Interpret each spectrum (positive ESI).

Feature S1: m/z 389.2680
81.0701 13 [C6H9+]
93.0700 11 [C7H9+]
95.0855 22 [C7H11+]
107.0856 13 [C8H11+]
119.0855 12 [C9H11+]
145.1014 12 [C11H13+]
159.1170 12 [C12H15+]
185.1324 11 [C14H17+]
197.1323 11 [C15H17+ loss of C9H20O4]
211.1480 14 [C16H19+ loss of C8H18O4]
227.1438 11 [C16H19O+ loss of C8H18O3]
229.1592 17 [C16H21O+ loss of C8H16O3]
245.1543 15 [C16H21O2+ loss of C8H16O2]
335.2372 36 [C24H31O+ loss of 3 H2O]
353.2476 100 [C24H33O2+ loss of 2 H2O]
354.2519 11
371.2586 73 [C24H35O3+ loss of H2O]
389.2693 37 [precursor]
What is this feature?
The ion is C24H37O4+. (p = 1.00). RT = 261 s

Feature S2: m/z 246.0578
86.0967 1
145.0644 3 [C10H9O+ loss of C3H3NOS]
159.0804 4 [C11H11O+ loss of C2HNOS]
172.0759 3 [C11H10NO+ loss of C2H2OS]
173.0836 5 [C11H11NO+•]
176.0527 6 [C10H10NS+ loss of C3H2O2]
184.0760 2 [C12H10NO+ loss of CH2OS]
186.0912 2 [C12H12NO+ loss of COS]
201.0372 4 [C12H9OS+ loss of CH3NO]
203.0529 3 [C12H11OS+ loss of HNCO]
204.0477 21 [C11H10NOS+ loss of C2H2O]
212.0706 31 [C13H10NO2+ loss of H2S]
213.0782 6 [C13H11NO2+•]
228.0268 2
228.0479 25 [C13H10NOS+ loss of H2O]
229.0315 4 [C13H9O2S+ loss of NH3]
231.0339 1
246.0583 100 [precursor]
Which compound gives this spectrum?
C13H12NO2S+; most likely C13H11NO2S as [M+H]+. No structure assigned. (p = 1.00). RT = 225 s

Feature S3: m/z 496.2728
70.0654 22 [C4H8N+]
72.0811 21 [C4H10N+]
84.0810 8 [C5H10N+]
86.0966 34 [C5H12N+]
95.0852 7 [C7H11+]
105.0700 6 [C8H9+]
110.0713 7
121.1010 6 [C9H13+]
126.0220 100 [C2H8NO3S+]
147.1179 7 [C11H15+]
196.0284 37 [C5H10NO5S+]
208.0643 25 [C7H14NO4S+]
211.1476 9 [C16H19+]
241.1590 8 [C17H21O+]
293.2265 9 [C22H29+]
335.2363 35 [C24H31O+ loss of C2H11NO5S]
353.2473 27 [C24H33O2+ loss of C2H9NO4S]
478.2592 20
Identity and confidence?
The ion is C26H42NO6S+. (p = 0.99). RT = 199 s

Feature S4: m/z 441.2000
59.0496 17 [C3H7O+]
70.0654 5 [C4H8N+]
72.0812 7 [C4H10N+]
84.0806 3
86.0965 8 [C5H12N+]
99.0451 3
117.0553 3
120.0806 5 [C8H10N+]
128.9209 3
131.0710 5 [C6H11O3+]
145.0285 18 [C9H5O2+]
177.0547 100 [C10H9O3+ feruloyl acylium]
195.8418 4
206.1181 6 [C12H16NO2+]
265.1556 25 [C14H21N2O3+ loss of C10H8O3]
295.2916 4
322.1801 4 [C21H24NO2+ loss of C3H5NO4]
434.4951 3
What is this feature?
C24H28N2O6, seen as [M+H]+; assigned to Diferuloyl putrescine, COc1cc(C=CC(=O)NCCCCNC(=O)C=Cc2ccc(O)c(OC)c2)ccc1O. Class: Cinnamic acids and derivatives. (p = 0.91). RT = 206 s.
Ranked candidates for C24H28N2O6 [M+H]+: Diferuloyl putrescine, COc1cc(C=CC(=O)NCCCCNC(=O)C=Cc2ccc(O)c(OC)c2)ccc1O (0.91) | none of these (0.09)

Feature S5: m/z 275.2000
55.0548 4 [C4H7+]
69.0702 4 [C5H9+]
81.0701 5 [C6H9+ loss of C12H18O2]
83.0854 5 [C6H11+ loss of C12H16O2]
91.0541 8 [C7H7+ loss of C11H20O2]
93.0698 6 [C7H9+ loss of C11H18O2]
105.0701 23 [C8H9+ loss of C10H18O2]
107.0856 7 [C8H11+ loss of C10H16O2]
119.0857 9 [C9H11+ loss of C9H16O2]
121.1009 5 [C9H13+ loss of C9H14O2]
131.0857 4 [C10H11+ loss of C8H16O2]
133.1013 16 [C10H13+ loss of C8H14O2]
145.1012 6 [C11H13+ loss of C7H14O2]
147.1170 23 [C11H15+ loss of C7H12O2]
150.0917 8
161.1325 7 [C12H17+ loss of C6H10O2]
257.1913 6
275.2009 100 [precursor]
Annotation?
The ion is C18H27O2+. (p = 1.00). RT = 214 s

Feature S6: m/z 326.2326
81.0701 8 [C6H9+]
86.0965 100 [C5H12N+]
93.0698 11 [C7H9+]
107.0856 11 [C8H11+]
128.1070 8 [C7H14NO+ loss of C11H18O3]
132.1019 69 [C6H14NO2+ loss of C12H18O2]
133.1010 14 [C10H13+ loss of C8H19NO4]
135.1169 22 [C10H15+ loss of C8H17NO4]
147.1168 11 [C11H15+ loss of C7H17NO4]
149.1325 13 [C11H17+ loss of C7H15NO4]
159.1169 8
161.1324 7
177.1274 17 [C12H17O+ loss of C6H15NO3]
262.2165 9 [C17H28NO+ loss of CH2O2 + H2O]
280.2269 7 [C17H30NO2+ loss of CH2O2]
307.2421 8
308.2184 7
326.2284 15
Which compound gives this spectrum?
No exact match. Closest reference: JA-L-Ile, CCC=CCC1C(=O)CCC1CC(=O)NC(C(=O)O)C(C)CC ([M+H]+ 324.2169), shifted by +2.0157 (+H2). Ion C18H32NO4+, neutral C18H31NO4. Treat the relationship as a lead only. RT = 266 s

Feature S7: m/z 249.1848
67.0546 16 [C5H7+ loss of C11H18O2]
79.0545 18 [C6H7+ loss of C10H18O2]
81.0701 16 [C6H9+ loss of C10H16O2]
91.0543 6 [C7H7+ loss of C9H18O2]
93.0699 46 [C7H9+ loss of C9H16O2]
95.0855 21 [C7H11+ loss of C9H14O2]
107.0853 30 [C8H11+ loss of C8H14O2]
119.0854 10 [C9H11+ loss of C7H14O2]
121.1011 84 [C9H13+ loss of C7H12O2]
123.0444 11 [C7H7O2+ loss of C9H18]
133.1012 14 [C10H13+ loss of C6H12O2]
135.1167 30 [C10H15+ loss of C6H10O2]
137.0961 20 [C9H13O+ loss of C7H12O]
149.0963 11 [C10H13O+ loss of C6H12O]
151.1120 17 [C10H15O+ loss of C6H10O]
213.1638 12 [C16H21+ loss of 2 H2O]
231.1746 14 [C16H23O+ loss of H2O]
249.1850 100 [precursor]
Identity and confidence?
The ion is C16H25O2+. (p = 1.00). RT = 261 s

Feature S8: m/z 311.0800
56.9677 1
68.0497 4
71.0495 1
92.0495 2
108.0445 43 [C6H6NO+]
125.0964 3
154.0603 3
155.0684 4
156.0115 69 [C6H6NO2S+ loss of C6H9N3O2]
156.0768 100 [C6H10N3O2+ loss of C6H5NO2S]
173.0588 2
218.0227 16 [C6H8N3O4S+ loss of C6H7N]
228.0475 7
229.0530 4
236.0333 2
245.1029 15 [C12H13N4O2+ loss of H2O2S]
311.0804 96 [precursor]
What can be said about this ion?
Sulfadimethoxine, C12H14N4O4S, [M+H]+, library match (level 2). SMILES COc1cc(NS(=O)(=O)c2ccc(N)cc2)nc(OC)n1. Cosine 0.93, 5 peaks. RT = 240 s

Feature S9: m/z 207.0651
91.0542 37 [C7H7+ benzyl/tropylium]
105.0336 2 [C7H5O+ loss of C4H6O3]
107.0492 8
116.0524 2
119.0491 82 [C8H7O+ loss of C3H4O3]
119.0854 2
120.0517 2
130.0648 2
147.0440 69 [C9H7O2+ coumaroyl acylium]
149.0595 3
161.1329 7
162.0549 9
175.0390 100 [C10H7O3+ loss of CH4O]
176.0428 8
179.0699 7 [C10H11O3+ loss of CO]
189.1284 2
192.0416 31 [C10H8O4+•]
207.0651 60 [precursor]
Annotation?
[M+H-H2O]+ of Sinapic acid (C11H12O5); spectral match. COc1cc(C=CC(=O)O)cc(OC)c1O. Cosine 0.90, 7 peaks. RT = 169 s

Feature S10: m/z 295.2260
67.0546 44 [C5H7+]
69.0702 28 [C5H9+]
71.0857 30 [C5H11+]
81.0701 58 [C6H9+]
93.0698 44 [C7H9+]
95.0859 48 [C7H11+]
97.1011 23 [C7H13+ loss of C11H18O3]
99.0803 22 [C6H11O+ loss of C12H20O2]
107.0855 33 [C8H11+ loss of C10H20O3]
109.1012 29 [C8H13+ loss of C10H18O3]
119.0855 22 [C9H11+ loss of C9H20O3]
121.1010 36 [C9H13+ loss of C9H18O3]
125.0964 24 [C8H13O+ loss of C10H18O2]
133.1012 27 [C10H13+ loss of C8H18O3]
137.0962 22 [C9H13O+ loss of C9H18O2]
151.1120 40 [C10H15O+ loss of C8H16O2]
277.2161 100 [C18H29O2+ loss of H2O]
295.2261 58 [precursor]
Best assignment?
The ion is C18H31O3+. (p = 1.00). RT = 262 s

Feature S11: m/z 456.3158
59.0496 85 [C3H7O+]
86.0970 2
103.0754 16 [C5H11O2+]
117.0911 11 [C6H13O2+]
131.0703 100 [C6H11O3+]
149.0961 3
301.3076 2
347.9722 2
447.3463 2
What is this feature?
C21H46NO9+; most likely C21H42O9 as [M+NH4]+. No structure assigned. Class: Organooxygen compounds. (p = 0.99). RT = 249 s.
Ranked candidates for C21H42O9 [M+NH4]+: CC(O)COC(C)COC(C)COC(C)COC(C)COC(C)COC(C)C(=O)O (in silico) (0.15) | CC(O)COC(C)COC(C)COC(C)COC(C)COC(C)COCCC(=O)O (0.05) | none of these (0.80)

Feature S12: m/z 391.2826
81.0700 22 [C6H9+]
95.0855 18 [C7H11+]
105.0698 16 [C8H9+]
107.0855 14 [C8H11+]
121.1011 14 [C9H13+]
133.1011 17 [C10H13+]
135.1169 17 [C10H15+]
145.1010 16 [C11H13+]
147.1168 24 [C11H15+]
149.1326 12 [C11H17+]
159.1167 43 [C12H15+]
161.1323 22 [C12H17+]
173.1327 15 [C13H17+]
213.1635 16 [C16H21+ loss of C8H18O4]
337.2519 28 [C24H33O+ loss of 3 H2O]
355.2631 100 [C24H35O2+ loss of 2 H2O]
356.2653 13
373.2733 22 [C24H37O3+ loss of H2O]
What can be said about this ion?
C24H39O4+; most likely C24H38O4 as [M+H]+. No structure assigned. Class: Steroids and steroid derivatives. (p = 0.80). RT = 264 s.
Ranked candidates: CC(CCC(=O)O)C1CCC2C3CC(=O)C4CC(O)CCC4(C)C3CCC12C as [M+H]+ (0.16) | 3beta,7beta-Dihydroxychol-5-en-24-oic Acid, CC(CCC(=O)O)C1CCC2C3C(O)C=C4CC(O)CCC4(C)C3CCC12C as [M+H]+ (0.06) | Muricholic acid, CC(CCC(=O)O)C1CCC2C3C(O)C(O)C4CC(O)CCC4(C)C3CCC12C as [M+H-H2O]+ (0.04) | 12alpha-hydroxy-3-oxo-5beta-cholan-24-oate, CC(CCC(=O)O)C1CCC2C3CCC4CC(=O)CCC4(C)C3CC(O)C12C as [M+H]+ (0.04) | none of these (0.70)

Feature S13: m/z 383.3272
69.0704 8 [C5H9+]
70.0659 6 [C4H8N+]
72.0811 100 [C4H10N+]
81.0700 6 [C6H9+]
89.1074 60 [C4H13N2+]
95.0854 9 [C7H11+]
145.1019 11 [C11H13+]
183.8859 8
249.2195 10
348.2916 14
351.0871 7
365.3180 53 [C22H41N2O2+ loss of H2O]
383.3302 12 [precursor]
What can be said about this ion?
Best ion formula, uncertain: C22H43N2O3+. (p = 0.77). RT = 261 s

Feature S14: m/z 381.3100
59.0496 15 [C3H7O+]
67.0545 7 [C5H7+]
72.0810 100 [C4H10N+]
81.0699 12 [C6H9+]
89.1073 58 [C4H13N2+]
95.0856 13 [C7H11+]
98.0601 10 [C5H8NO+]
115.0866 3
131.0701 7 [C6H11O3+]
187.1107 5
228.0481 7
229.1956 8
257.1909 9
292.2267 7 [C18H30NO2+ loss of C4H11NO]
328.2622 7 [C22H34NO+ loss of 2 H2O + NH3]
346.2736 18 [C22H36NO2+ loss of H2O + NH3]
363.3011 39 [C22H39N2O2+ loss of H2O]
381.3124 17 [precursor]
Identity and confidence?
The ion is C22H41N2O3+. (p = 1.00). RT = 242 s

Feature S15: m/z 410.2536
60.0812 15 [C3H10N+]
85.0285 100 [C4H5O2+]
100.0754 2
123.0440 41 [C7H7O2+]
144.1019 3
147.0441 9 [C9H7O2+]
149.0596 12 [C9H9O2+]
163.0759 13 [C10H11O2+]
177.0549 26 [C10H9O3+]
221.1546 4
235.1433 2
249.1485 43 [C15H21O3+ loss of C7H15NO3]
250.1523 2
265.1557 3
267.1588 2
351.1812 9 [C19H27O6+ loss of C3H9N]
392.3278 3
410.2540 68 [precursor]
What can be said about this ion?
[M+H]+ of CAR 15:4;O2, C22H35NO6 (rule-based lipid annotation). RT = 221 s

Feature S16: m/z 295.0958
107.0492 2 [C7H7O+ loss of C11H8O3]
173.0600 2
179.0855 1
197.0962 1
201.0549 1
207.0806 3 [C15H11O+ loss of C3H4O3]
211.0749 1
221.0962 16 [C16H13O+ loss of C2H2O3]
222.0992 1
225.0911 11 [C15H13O2+ loss of C3H2O2]
239.1063 2
249.0910 27 [C17H13O2+ loss of CH2O2]
250.0944 1
253.0859 7 [C16H13O3+ loss of C2H2O]
267.1015 51 [C17H15O3+ loss of CO]
268.1049 3
277.0857 8 [C18H13O3+ loss of H2O]
295.0962 100 [precursor]
What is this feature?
The ion is C18H15O4+. (p = 1.00). RT = 197 s

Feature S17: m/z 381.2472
57.0340 2
59.0496 100 [C3H7O+]
72.0811 1
95.0856 1
102.0277 1
103.0754 18 [C5H11O2+]
117.0911 3
131.0703 75 [C6H11O3+]
137.8862 1
172.9064 2
177.0549 2
189.1120 1
213.2584 1
228.0472 3
267.2359 1
365.9715 1
Best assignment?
C18H37O8+; most likely C18H36O8 as [M+H]+. No structure assigned. (p = 0.96). RT = 230 s.
Ranked candidates for C18H36O8 [M+H]+: CC(O)COC(C)COC(C)COC(C)COC(C)COC(C)C(=O)O (in silico) (0.18) | CC(O)COC(C)COC(C)COC(C)C(=O)OC(C)COC(C)CO (0.05) | CC(O)COC(C)COC(C)COC(C)COC(C)COCCC(=O)O (0.03) | none of these (0.74)

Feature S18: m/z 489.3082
51.0592 2
58.9008 2
65.9319 2
69.0699 2
70.0655 14 [C4H8N+]
72.0810 3
86.0965 100 [C5H12N+]
116.0707 42 [C5H10NO2+]
120.0807 45 [C8H10N+]
127.0991 2
215.7580 2
229.1546 20 [C11H21N2O3+]
233.1648 67 [C14H21N2O+]
233.1873 3
234.1686 2
261.1599 54 [C15H21N2O2+]
281.7805 2
489.3148 3
What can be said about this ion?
The ion is C26H41N4O5+. (p = 1.00). RT = 205 s

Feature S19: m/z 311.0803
68.0498 7
92.0494 6 [C6H6N+]
96.0443 1
108.0444 45 [C6H6NO+]
110.0601 2 [C6H8NO+]
127.0502 3 [C5H7N2O2+ loss of C7H8N2O2S]
154.0612 4 [C6H8N3O2+ loss of C6H7NO2S]
155.0690 6
156.0114 75 [C6H6NO2S+ loss of C6H9N3O2]
156.0769 94 [C6H10N3O2+ loss of C6H5NO2S]
157.0148 1
157.0808 2
173.0583 5
218.0232 14 [C6H8N3O4S+ loss of C6H7N]
230.0798 4
236.0334 4
245.1033 21 [C12H13N4O2+ loss of H2O2S]
311.0805 100 [precursor]
Identity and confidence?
[M+H]+ of Sulfadimethoxine (C12H14N4O4S); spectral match. c1(OC)cc(NS(=O)(=O)c2ccc(N)cc2)nc(OC)n1 The spectrum does not separate it from Sulfadoxine (COc1ncnc(NS(=O)(=O)c2ccc(N)cc2)c1OC). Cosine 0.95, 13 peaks. RT = 210 s

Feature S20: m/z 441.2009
59.0496 2
69.0033 1
70.0655 2
72.0811 6 [C4H10N+]
75.9164 1
84.0806 2
95.0852 2
117.0335 2
128.0692 2
130.0860 2
131.0698 2
137.0596 8 [C8H9O2+]
145.0286 24 [C9H5O2+]
177.0547 100 [C10H9O3+ feruloyl acylium]
178.0582 2
265.1543 26 [C14H21N2O3+ loss of C10H8O3]
267.1707 1
Best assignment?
C24H28N2O6, seen as [M+H]+; assigned to Diferuloyl putrescine, COc1cc(C=CC(=O)NCCCCNC(=O)C=Cc2ccc(O)c(OC)c2)ccc1O. (p = 0.94). RT = 237 s.
Ranked candidates for C24H28N2O6 [M+H]+: Diferuloyl putrescine, COc1cc(C=CC(=O)NCCCCNC(=O)C=Cc2ccc(O)c(OC)c2)ccc1O (0.94) | none of these (0.06)

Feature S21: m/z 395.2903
67.0545 8 [C5H7+]
70.0653 14 [C4H8N+]
72.0811 72 [C4H10N+]
79.0545 7 [C6H7+]
86.0966 19 [C5H12N+]
95.0857 6 [C7H11+]
121.1014 7 [C9H13+]
147.0805 8 [C10H11O+]
175.0756 7 [C11H11O2+]
225.1639 6
243.1737 6
253.1589 7
342.2424 18 [C22H32NO2+ loss of 2 H2O + NH3]
359.2697 35 [C22H35N2O2+ loss of 2 H2O]
360.2552 8
377.2797 100 [C22H37N2O3+ loss of H2O]
378.2817 7
395.2920 46 [precursor]
Annotation?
C22H39N2O4+; most likely C22H38N2O4 as [M+H]+. No structure assigned. (p = 0.90). RT = 195 s

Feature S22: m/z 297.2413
67.0545 43 [C5H7+]
69.0701 33 [C5H9+]
79.0543 11 [C6H7+]
81.0699 85 [C6H9+]
83.0858 9 [C6H11+]
93.0698 31 [C7H9+]
95.0854 100 [C7H11+]
107.0853 27 [C8H11+ loss of C10H22O3]
109.1013 64 [C8H13+ loss of C10H20O3]
121.1012 40 [C9H13+ loss of C9H20O3]
123.1169 31 [C9H15+ loss of C9H18O3]
133.1009 13 [C10H13+ loss of C8H20O3]
135.1167 32 [C10H15+ loss of C8H18O3]
137.1321 9 [C10H17+ loss of C8H16O3]
147.1165 10 [C11H15+ loss of C7H18O3]
161.1318 9 [C12H17+ loss of C6H16O3]
261.2211 43 [C18H29O+ loss of 2 H2O]
279.2316 96 [C18H31O2+ loss of H2O]
Identity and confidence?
The ion is C18H33O3+. (p = 1.00). RT = 256 s

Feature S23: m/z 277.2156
67.0545 19 [C5H7+]
69.0702 12 [C5H9+]
79.0545 20 [C6H7+ loss of C12H22O2]
81.0700 27 [C6H9+ loss of C12H20O2]
83.0857 11 [C6H11+ loss of C12H18O2]
93.0701 50 [C7H9+ loss of C11H20O2]
95.0856 24 [C7H11+ loss of C11H18O2]
105.0700 13 [C8H9+ loss of C10H20O2]
107.0855 33 [C8H11+ loss of C10H18O2]
109.1009 18 [C8H13+ loss of C10H16O2]
119.0857 13 [C9H11+ loss of C9H18O2]
121.1012 41 [C9H13+ loss of C9H16O2]
123.1169 10 [C9H15+ loss of C9H14O2]
133.1012 16 [C10H13+ loss of C8H16O2]
135.1169 30 [C10H15+ loss of C8H14O2]
147.1167 13 [C11H15+ loss of C7H14O2]
149.1327 22 [C11H17+ loss of C7H12O2]
277.2165 100 [precursor]
Identity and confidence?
The ion is C18H29O2+. (p = 1.00). RT = 244 s

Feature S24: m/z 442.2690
70.0654 1
72.0810 48 [C4H10N+]
84.0810 1
86.0964 2
100.0757 2
107.0491 16 [C7H7O+]
112.1120 3
149.0597 7 [C9H9O2+]
205.1336 18 [C12H17N2O+]
206.1176 100 [C12H16NO2+]
207.1207 5
220.1333 8 [C13H18NO2+]
223.1440 3
276.2068 6 [C16H26N3O+ loss of C9H10O3]
277.1898 7
294.2174 4 [C16H28N3O2+ loss of C9H8O2]
425.2431 4 [C25H33N2O4+ loss of NH3]
442.2699 32 [precursor]
Best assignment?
C25H36N3O4+; most likely C25H35N3O4 as [M+H]+. No structure assigned. (p = 0.98). RT = 160 s.
Ranked candidates for C25H35N3O4 [M+H]+: NCCCCN(CCCNC(=O)CCc1ccc(O)cc1)C(=O)CCc1ccc(O)cc1 (in silico) (0.17) | O=C(CCc1ccc(O)cc1)NCCCCNCCCNC(=O)CCc1ccc(O)cc1 (in silico) (0.03) | none of these (0.80)

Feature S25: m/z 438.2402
70.0654 6
72.0810 41 [C4H10N+]
84.0809 6
86.0965 26
132.0653 19
147.0440 99 [C9H7O2+]
201.0547 9
203.1176 6 [C12H15N2O+]
204.1020 100 [C12H14NO2+]
218.1179 6
221.1281 13 [C12H17N2O2+]
245.1497 11
274.1929 6
275.1751 23 [C16H23N2O2+ loss of C9H9NO2]
292.2016 66 [C16H26N3O2+ loss of C9H6O2]
323.0919 13
422.1593 8
438.2379 31 [precursor]
Annotation?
[M+H]+ of C25H31N3O4. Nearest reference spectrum Dicoumaroyl Spermidine, O=C(C=Cc1ccc(O)cc1)NCCCCNCCCNC(=O)C=Cc1ccc(O)cc1; the fit is partial, so an isomer is as likely. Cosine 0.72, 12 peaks. RT = 170 s

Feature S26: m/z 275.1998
67.0546 11 [C5H7+]
79.0544 11 [C6H7+ loss of C12H20O2]
81.0700 13 [C6H9+ loss of C12H18O2]
91.0541 19 [C7H7+ loss of C11H20O2]
93.0699 12 [C7H9+ loss of C11H18O2]
95.0854 11 [C7H11+ loss of C11H16O2]
105.0699 18 [C8H9+ loss of C10H18O2]
107.0855 9 [C8H11+ loss of C10H16O2]
119.0855 20 [C9H11+ loss of C9H16O2]
121.1010 12 [C9H13+ loss of C9H14O2]
131.0855 15 [C10H11+ loss of C8H16O2]
133.1012 28 [C10H13+ loss of C8H14O2]
145.1010 14 [C11H13+ loss of C7H14O2]
147.1166 21 [C11H15+ loss of C7H12O2]
149.0963 11 [C10H13O+ loss of C8H14O]
159.1169 9 [C12H15+ loss of C6H12O2]
257.1895 10 [C18H25O+ loss of H2O]
275.2002 100 [precursor]
Best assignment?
The ion is C18H27O2+. Class: Fatty Acyls. (p = 1.00). RT = 251 s

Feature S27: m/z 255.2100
81.0701 8 [C6H9+ loss of C13H18]
95.0853 8 [C7H11+ loss of C12H16]
105.0696 8 [C8H9+ loss of C11H18]
107.0856 4 [C8H11+ loss of C11H16]
119.0853 4 [C9H11+ loss of C10H16]
121.1013 4 [C9H13+ loss of C10H14]
133.1006 4 [C10H13+ loss of C9H14]
145.1011 9 [C11H13+ loss of C8H14]
147.1169 9 [C11H15+ loss of C8H12]
157.1011 3 [C12H13+ loss of C7H14]
159.1169 26 [C12H15+ loss of C7H12]
161.1318 8 [C12H17+ loss of C7H10]
173.1325 12 [C13H17+ loss of C6H10]
199.1474 9 [C15H19+ loss of C4H8]
215.1202 3
224.1259 4
239.1792 4 [C18H23+ loss of CH4]
255.2105 100 [precursor]
Identity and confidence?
The ion is C19H27+. (p = 1.00). RT = 264 s.
Ranked candidates for C19H30O2 [M+H-2H2O]+: CC12C=CCC1C1C(O)CC3CC(O)CCC3(C)C1CC2 (0.10) | none of these (0.90)

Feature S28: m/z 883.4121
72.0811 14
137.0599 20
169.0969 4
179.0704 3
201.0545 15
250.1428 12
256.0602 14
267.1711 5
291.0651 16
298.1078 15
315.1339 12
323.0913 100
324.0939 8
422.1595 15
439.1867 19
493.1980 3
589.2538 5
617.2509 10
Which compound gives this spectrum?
Not annotated. RT = 233 s

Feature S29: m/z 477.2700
70.0654 12 [C4H8N+]
72.0812 2
74.0603 4
84.0446 4 [C4H6NO+]
84.0811 1
86.0965 16 [C5H12N+]
101.0710 9 [C4H9N2O+]
116.0706 71 [C5H10NO2+]
120.0808 76 [C8H10N+]
121.0844 3
142.1228 4
143.1184 4
187.1441 100 [C9H19N2O2+]
215.1393 52 [C10H19N2O3+]
263.1389 57 [C14H19N2O3+]
264.1430 2
317.1871 2
362.2080 4 [C19H28N3O4+ loss of C5H9NO2]
Annotation?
C24H37N4O6+; most likely C24H36N4O6 as [M+H]+. No structure assigned. Class: Polypeptides. (p = 1.00). RT = 181 s.
Ranked candidates for C24H36N4O6 [M+H]+: CCC(C)C(NC(=O)C(N)C(C)O)C(=O)NC(Cc1ccccc1)C(=O)N1CCCC1C(=O)O (in silico) (0.19) | CC(C)CC(NC(=O)C(N)C(C)O)C(=O)NC(Cc1ccccc1)C(=O)N1CCCC1C(=O)O (in silico) (0.03) | none of these (0.78)

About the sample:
Organism: Mus musculus
Mass spectrometer: Q Exactive
Extract: methanol-water (1:1)
Method: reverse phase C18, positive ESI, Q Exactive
Project: ABX 3D Mouse Plates 1-16
Keywords: 3DMouse
Repository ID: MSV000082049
